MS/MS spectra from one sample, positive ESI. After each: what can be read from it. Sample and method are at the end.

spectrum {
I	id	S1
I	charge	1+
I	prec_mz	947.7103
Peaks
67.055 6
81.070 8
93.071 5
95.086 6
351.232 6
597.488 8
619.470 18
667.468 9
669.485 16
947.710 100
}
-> Best ion formula, uncertain: C61H96NaO6+. RT = 788 s.
Annotated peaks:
947.710 C61H96NaO6+ precursor
619.470 C39H64NaO4+
95.086 C7H11+
93.071 C7H9+
81.070 C6H9+
67.055 C5H7+

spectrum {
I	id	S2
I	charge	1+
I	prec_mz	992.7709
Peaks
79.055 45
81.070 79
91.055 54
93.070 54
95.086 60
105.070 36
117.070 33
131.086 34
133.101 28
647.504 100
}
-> C65H102NO6+; most likely C65H98O6 as [M+NH4]+. No structure assigned. Confidence 1.00. RT = 788 s.
Annotated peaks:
647.504 C43H67O4+
133.101 C10H13+
131.086 C10H11+
117.070 C9H9+
105.070 C8H9+
95.086 C7H11+
93.070 C7H9+
91.055 C7H7+
81.070 C6H9+
79.055 C6H7+

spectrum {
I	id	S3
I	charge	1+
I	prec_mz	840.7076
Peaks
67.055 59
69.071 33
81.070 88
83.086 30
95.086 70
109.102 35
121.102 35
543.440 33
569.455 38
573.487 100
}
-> triacylglycerol; TG 50:6; C53H90O6; [M+NH4]+. RT = 793 s.
Annotated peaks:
121.102 C9H13+
109.102 C8H13+
95.086 C7H11+
83.086 C6H11+
81.070 C6H9+
69.071 C5H9+
67.055 C5H7+

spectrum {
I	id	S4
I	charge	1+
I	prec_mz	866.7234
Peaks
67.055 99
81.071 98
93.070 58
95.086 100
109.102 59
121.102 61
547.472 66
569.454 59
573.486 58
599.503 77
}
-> triacylglycerol; TG 52:7; C55H92O6; [M+NH4]+. Only the total of carbons and double bonds is known. RT = 794 s.
Annotated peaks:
599.503 C39H67O4+
547.472 C35H63O4+
121.102 C9H13+
109.102 C8H13+
95.086 C7H11+
93.070 C7H9+
81.071 C6H9+
67.055 C5H7+

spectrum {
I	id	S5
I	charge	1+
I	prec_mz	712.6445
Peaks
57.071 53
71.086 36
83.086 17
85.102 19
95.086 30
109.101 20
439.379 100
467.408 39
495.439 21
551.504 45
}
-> [M+NH4]+ of TG 40:0, C43H82O6 (rule-based lipid annotation). Only the total of carbons and double bonds is known. RT = 796 s.
Annotated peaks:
551.504 C35H67O4+
439.379 C27H51O4+
109.101 C8H13+
95.086 C7H11+
85.102 C6H13+
83.086 C6H11+
71.086 C5H11+
57.071 C4H9+

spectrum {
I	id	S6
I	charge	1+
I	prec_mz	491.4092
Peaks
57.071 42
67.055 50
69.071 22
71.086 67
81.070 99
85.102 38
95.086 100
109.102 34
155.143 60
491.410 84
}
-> Ion formula C31H55O4+; adduct and structure open. Confidence 1.00. RT = 796 s.
Annotated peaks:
491.410 C31H55O4+ precursor
155.143 C10H19O+
109.102 C8H13+
95.086 C7H11+
85.102 C6H13+
81.070 C6H9+
71.086 C5H11+
69.071 C5H9+
67.055 C5H7+
57.071 C4H9+

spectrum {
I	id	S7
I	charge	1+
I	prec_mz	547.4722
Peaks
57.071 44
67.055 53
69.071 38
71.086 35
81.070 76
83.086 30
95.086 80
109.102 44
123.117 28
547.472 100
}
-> Ion formula C35H63O4+; adduct and structure open. Confidence 0.99. Co-elutes with S4, which gives this ion as a fragment: possibly formed in the source. RT = 796 s.
Annotated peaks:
547.472 C35H63O4+ precursor
123.117 C9H15+
109.102 C8H13+
95.086 C7H11+
83.086 C6H11+
81.070 C6H9+
71.086 C5H11+
69.071 C5H9+
67.055 C5H7+
57.071 C4H9+

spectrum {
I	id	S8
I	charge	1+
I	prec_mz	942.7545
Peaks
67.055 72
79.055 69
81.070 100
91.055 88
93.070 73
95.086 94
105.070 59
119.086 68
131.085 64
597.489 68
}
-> C61H100NO6+ fits the precursor and fragments; [M+NH4]+ of C61H96O6. Structure not assigned. RT = 797 s.
Annotated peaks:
597.489 C39H65O4+
131.085 C10H11+
119.086 C9H11+
105.070 C8H9+
95.086 C7H11+
93.070 C7H9+
91.055 C7H7+
81.070 C6H9+
79.055 C6H7+
67.055 C5H7+

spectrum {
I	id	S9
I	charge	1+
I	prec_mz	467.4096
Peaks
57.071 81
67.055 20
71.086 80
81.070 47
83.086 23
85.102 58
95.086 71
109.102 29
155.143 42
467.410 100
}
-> Ion formula C29H55O4+; adduct and structure open. Confidence 1.00. May be an in-source fragment of S5. RT = 797 s.
Annotated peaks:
467.410 C29H55O4+ precursor
155.143 C10H19O+
109.102 C8H13+
95.086 C7H11+
85.102 C6H13+
83.086 C6H11+
81.070 C6H9+
71.086 C5H11+
67.055 C5H7+
57.071 C4H9+

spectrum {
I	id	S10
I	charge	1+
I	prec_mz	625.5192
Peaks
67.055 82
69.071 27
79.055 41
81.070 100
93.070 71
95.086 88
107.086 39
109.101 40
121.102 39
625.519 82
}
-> Ion formula C41H69O4+; adduct and structure open. Confidence 0.94. RT = 801 s.
Annotated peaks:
625.519 C41H69O4+ precursor
121.102 C9H13+
109.101 C8H13+
107.086 C8H11+
95.086 C7H11+
93.070 C7H9+
81.070 C6H9+
79.055 C6H7+
69.071 C5H9+
67.055 C5H7+

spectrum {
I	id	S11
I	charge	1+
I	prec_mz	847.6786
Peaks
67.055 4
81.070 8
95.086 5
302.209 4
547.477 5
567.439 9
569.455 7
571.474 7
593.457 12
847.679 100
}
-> C53H92NaO6+; most likely C53H92O6 as [M+Na]+. No structure assigned. Confidence 0.93. RT = 801 s.
Annotated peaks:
847.679 C53H92NaO6+ precursor
569.455 C35H62NaO4+
567.439 C35H60NaO4+
95.086 C7H11+
81.070 C6H9+
67.055 C5H7+

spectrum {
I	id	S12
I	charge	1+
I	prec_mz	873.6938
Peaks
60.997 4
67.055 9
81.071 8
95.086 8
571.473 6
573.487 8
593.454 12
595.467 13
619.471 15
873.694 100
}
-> Best ion formula, uncertain: C55H94NaO6+. RT = 803 s.
Annotated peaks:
873.694 C55H94NaO6+ precursor
619.471 C39H64NaO4+
593.454 C37H62NaO4+
573.487 C35H66NaO4+
95.086 C7H11+
81.071 C6H9+
67.055 C5H7+

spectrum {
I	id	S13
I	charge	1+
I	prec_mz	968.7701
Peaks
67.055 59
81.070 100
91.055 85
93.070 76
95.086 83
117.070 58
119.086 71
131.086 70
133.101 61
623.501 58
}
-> Ion formula C63H102NO6+; adduct and structure open. Likely class: Glycerolipids. Confidence 1.00. RT = 804 s.
Annotated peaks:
133.101 C10H13+
131.086 C10H11+
119.086 C9H11+
117.070 C9H9+
95.086 C7H11+
93.070 C7H9+
91.055 C7H7+
81.070 C6H9+
67.055 C5H7+

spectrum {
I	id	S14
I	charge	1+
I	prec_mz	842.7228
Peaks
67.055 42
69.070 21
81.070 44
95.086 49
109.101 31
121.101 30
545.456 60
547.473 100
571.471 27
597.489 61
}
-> triacylglycerol; TG 50:5; C53H92O6; [M+NH4]+. RT = 805 s.
Annotated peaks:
597.489 C39H65O4+
547.473 C35H63O4+
545.456 C35H61O4+
121.101 C9H13+
109.101 C8H13+
95.086 C7H11+
81.070 C6H9+
69.070 C5H9+
67.055 C5H7+

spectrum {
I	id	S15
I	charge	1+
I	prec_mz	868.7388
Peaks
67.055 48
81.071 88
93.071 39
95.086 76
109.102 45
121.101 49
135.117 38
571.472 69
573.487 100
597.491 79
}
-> Level 3: TG 52:6 | C55H94O6 | [M+NH4]+. RT = 807 s.
Annotated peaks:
597.491 C39H65O4+
571.472 C37H63O4+
135.117 C10H15+
121.101 C9H13+
109.102 C8H13+
95.086 C7H11+
93.071 C7H9+
81.071 C6H9+
67.055 C5H7+

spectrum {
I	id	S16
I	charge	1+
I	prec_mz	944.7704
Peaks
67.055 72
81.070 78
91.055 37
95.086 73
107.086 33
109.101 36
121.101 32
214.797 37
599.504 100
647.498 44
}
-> C61H102NO6+; most likely C61H98O6 as [M+NH4]+. No structure assigned. Confidence 0.97. RT = 809 s.
Annotated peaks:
599.504 C39H67O4+
121.101 C9H13+
109.101 C8H13+
107.086 C8H11+
95.086 C7H11+
91.055 C7H7+
81.070 C6H9+
67.055 C5H7+

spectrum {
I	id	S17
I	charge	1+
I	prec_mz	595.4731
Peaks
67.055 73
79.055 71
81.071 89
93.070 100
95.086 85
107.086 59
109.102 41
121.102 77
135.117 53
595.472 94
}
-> Ion formula C39H63O4+; adduct and structure open. Likely class: Glycerolipids. Confidence 1.00. RT = 811 s.
Annotated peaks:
595.472 C39H63O4+ precursor
135.117 C10H15+
121.102 C9H13+
109.102 C8H13+
107.086 C8H11+
95.086 C7H11+
93.070 C7H9+
81.071 C6H9+
79.055 C6H7+
67.055 C5H7+

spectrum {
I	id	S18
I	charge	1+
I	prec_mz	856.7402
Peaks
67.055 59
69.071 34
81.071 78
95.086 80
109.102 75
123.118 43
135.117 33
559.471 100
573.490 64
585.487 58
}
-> Lipid: TG 51:5 (C54H94O6, [M+NH4]+). RT = 811 s.
Annotated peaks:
573.490 C37H65O4+
135.117 C10H15+
123.118 C9H15+
109.102 C8H13+
95.086 C7H11+
81.071 C6H9+
69.071 C5H9+
67.055 C5H7+

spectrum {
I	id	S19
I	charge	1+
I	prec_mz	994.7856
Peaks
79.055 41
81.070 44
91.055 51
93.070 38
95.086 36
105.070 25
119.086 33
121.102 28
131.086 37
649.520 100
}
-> Best ion formula, uncertain: C65H104NO6+. RT = 812 s.
Annotated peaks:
649.520 C43H69O4+
131.086 C10H11+
121.102 C9H13+
119.086 C9H11+
105.070 C8H9+
95.086 C7H11+
93.070 C7H9+
91.055 C7H7+
81.070 C6H9+
79.055 C6H7+

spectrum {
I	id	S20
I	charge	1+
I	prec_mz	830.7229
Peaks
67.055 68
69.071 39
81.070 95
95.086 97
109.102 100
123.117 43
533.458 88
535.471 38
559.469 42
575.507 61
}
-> triacylglycerol; TG 49:4; C52H92O6; [M+NH4]+. RT = 812 s.
Annotated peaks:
575.507 C37H67O4+
533.458 C34H61O4+
123.117 C9H15+
109.102 C8H13+
95.086 C7H11+
81.070 C6H9+
69.071 C5H9+
67.055 C5H7+

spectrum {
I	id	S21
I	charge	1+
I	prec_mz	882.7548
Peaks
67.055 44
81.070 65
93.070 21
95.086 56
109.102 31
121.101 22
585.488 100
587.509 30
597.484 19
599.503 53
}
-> triacylglycerol; TG 53:6; C56H96O6; [M+NH4]+. RT = 813 s.
Annotated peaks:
599.503 C39H67O4+
585.488 C38H65O4+
121.101 C9H13+
109.102 C8H13+
95.086 C7H11+
93.070 C7H9+
81.070 C6H9+
67.055 C5H7+

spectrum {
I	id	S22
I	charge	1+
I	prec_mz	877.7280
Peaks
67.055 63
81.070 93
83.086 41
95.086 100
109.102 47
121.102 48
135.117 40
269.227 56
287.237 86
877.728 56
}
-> C57H97O6+; most likely C57H96O6 as [M+H]+. No structure assigned. Confidence 0.96. RT = 815 s.
Annotated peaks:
877.728 C57H97O6+ precursor
287.237 C20H31O+
269.227 C20H29+
135.117 C10H15+
121.102 C9H13+
109.102 C8H13+
95.086 C7H11+
83.086 C6H11+
81.070 C6H9+
67.055 C5H7+

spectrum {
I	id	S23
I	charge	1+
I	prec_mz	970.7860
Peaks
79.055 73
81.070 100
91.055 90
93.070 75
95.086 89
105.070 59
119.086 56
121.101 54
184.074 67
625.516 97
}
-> triacylglycerol; TG 60:11; C63H100O6; [M+NH4]+. RT = 816 s.
Annotated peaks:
121.101 C9H13+
119.086 C9H11+
105.070 C8H9+
95.086 C7H11+
93.070 C7H9+
91.055 C7H7+
81.070 C6H9+
79.055 C6H7+

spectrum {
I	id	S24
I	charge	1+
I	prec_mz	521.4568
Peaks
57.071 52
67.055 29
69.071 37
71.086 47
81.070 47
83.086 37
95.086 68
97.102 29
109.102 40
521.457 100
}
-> Ion formula C33H61O4+; adduct and structure open. Confidence 0.99. RT = 817 s.
Annotated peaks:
521.457 C33H61O4+ precursor
109.102 C8H13+
97.102 C7H13+
95.086 C7H11+
83.086 C6H11+
81.070 C6H9+
71.086 C5H11+
69.071 C5H9+
67.055 C5H7+
57.071 C4H9+

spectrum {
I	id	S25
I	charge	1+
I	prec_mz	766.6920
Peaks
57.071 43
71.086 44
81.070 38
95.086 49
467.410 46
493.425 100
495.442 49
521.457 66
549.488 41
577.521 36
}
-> Level 3: TG 44:1 | C47H88O6 | [M+NH4]+. RT = 817 s.
Annotated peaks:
577.521 C37H69O4+
549.488 C35H65O4+
521.457 C33H61O4+
495.442 C31H59O4+
493.425 C31H57O4+
467.410 C29H55O4+
95.086 C7H11+
81.070 C6H9+
71.086 C5H11+
57.071 C4H9+

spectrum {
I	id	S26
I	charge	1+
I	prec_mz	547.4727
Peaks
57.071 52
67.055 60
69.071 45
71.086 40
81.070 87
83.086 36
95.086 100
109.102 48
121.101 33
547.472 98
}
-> Ion formula C35H63O4+; adduct and structure open. Likely class: Glycerolipids. Confidence 0.99. RT = 821 s.
Annotated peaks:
547.472 C35H63O4+ precursor
121.101 C9H13+
109.102 C8H13+
95.086 C7H11+
83.086 C6H11+
81.070 C6H9+
71.086 C5H11+
69.071 C5H9+
67.055 C5H7+
57.071 C4H9+

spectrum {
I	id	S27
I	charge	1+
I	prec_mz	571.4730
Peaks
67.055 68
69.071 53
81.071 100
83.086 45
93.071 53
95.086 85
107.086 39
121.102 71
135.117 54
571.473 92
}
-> Best ion formula, uncertain: C37H63O4+. RT = 823 s.
Annotated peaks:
571.473 C37H63O4+ precursor
135.117 C10H15+
121.102 C9H13+
107.086 C8H11+
95.086 C7H11+
93.071 C7H9+
83.086 C6H11+
81.071 C6H9+
69.071 C5H9+
67.055 C5H7+

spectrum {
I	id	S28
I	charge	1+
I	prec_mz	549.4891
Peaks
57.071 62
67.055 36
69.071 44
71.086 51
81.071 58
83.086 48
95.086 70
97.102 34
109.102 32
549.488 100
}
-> Ion formula C35H65O4+; adduct and structure open. Confidence 1.00. RT = 826 s.
Annotated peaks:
549.488 C35H65O4+ precursor
109.102 C8H13+
97.102 C7H13+
95.086 C7H11+
83.086 C6H11+
81.071 C6H9+
71.086 C5H11+
69.071 C5H9+
67.055 C5H7+
57.071 C4H9+

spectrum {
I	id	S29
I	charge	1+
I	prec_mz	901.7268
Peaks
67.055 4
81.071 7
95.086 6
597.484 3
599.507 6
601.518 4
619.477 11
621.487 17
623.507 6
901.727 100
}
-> Best ion formula, uncertain: C57H98NaO6+. RT = 828 s.
Annotated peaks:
901.727 C57H98NaO6+ precursor
623.507 C41H67O4+
621.487 C39H66NaO4+
619.477 C41H63O4+
601.518 C37H70NaO4+
599.507 C39H67O4+
95.086 C7H11+
81.071 C6H9+
67.055 C5H7+

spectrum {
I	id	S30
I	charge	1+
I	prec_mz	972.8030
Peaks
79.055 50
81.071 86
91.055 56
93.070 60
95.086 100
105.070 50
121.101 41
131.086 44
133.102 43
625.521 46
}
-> [M+NH4]+ of TG 60:10, C63H102O6 (rule-based lipid annotation). RT = 828 s.
Annotated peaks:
625.521 C41H69O4+
133.102 C10H13+
131.086 C10H11+
121.101 C9H13+
105.070 C8H9+
95.086 C7H11+
93.070 C7H9+
91.055 C7H7+
81.071 C6H9+
79.055 C6H7+

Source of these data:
Organism: Mus musculus
Instrument: Thermo Q Exactive HF-X Orbitrap
Study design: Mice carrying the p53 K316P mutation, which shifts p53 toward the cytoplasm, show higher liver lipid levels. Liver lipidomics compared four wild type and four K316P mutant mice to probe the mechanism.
This injection: material: liver; method: reversed phase C18 lipidomics, positive/negative switching; extract: water/methanol/MTBE liquid-liquid partition; strain: C57BL/6J; genotype: p53 K316P mutant
Dataset: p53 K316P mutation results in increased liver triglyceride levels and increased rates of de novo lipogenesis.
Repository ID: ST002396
